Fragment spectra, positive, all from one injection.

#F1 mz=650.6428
252.2685 [10] [C17H34N+] | 264.2682 [58] [C18H34N+] | 282.2791 [16] [C18H36NO+] | 368.3879 [4] | 602.6191 [7] | 614.6207 [26] [C42H80NO+ (2 H2O lost)] | 632.6298 [100] | 650.6407 [23] [precursor]
Head-group and chain ions give ceramide: Cer 18:1;O2/24:0, C42H83NO3, [M+H]+. Observed at 9.0 min.

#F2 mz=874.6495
217.0187 [40] | 518.4890 [2] | 545.5031 [4] | 680.6187 [82] [C42H82NO5+] | 689.6399 [27] | 816.7892 [2] | 874.6494 [100] [precursor]
[M+H]+ of PS 42:1, C48H92NO10P (rule-based lipid annotation). Observed at 9.4 min.

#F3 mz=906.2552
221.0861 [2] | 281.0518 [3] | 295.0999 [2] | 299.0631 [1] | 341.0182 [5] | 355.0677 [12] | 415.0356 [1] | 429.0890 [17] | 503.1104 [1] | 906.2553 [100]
No annotation. Observed at 9.5 min.

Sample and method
Sample origin: Mus musculus
Method: positive ion mode
Health: diabetic
Material: Kidney
Genotype: db/db diabetic
Dataset: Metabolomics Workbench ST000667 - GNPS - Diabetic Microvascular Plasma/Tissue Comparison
Tags: Metabolomics Workbench, ST000667, MS analysis
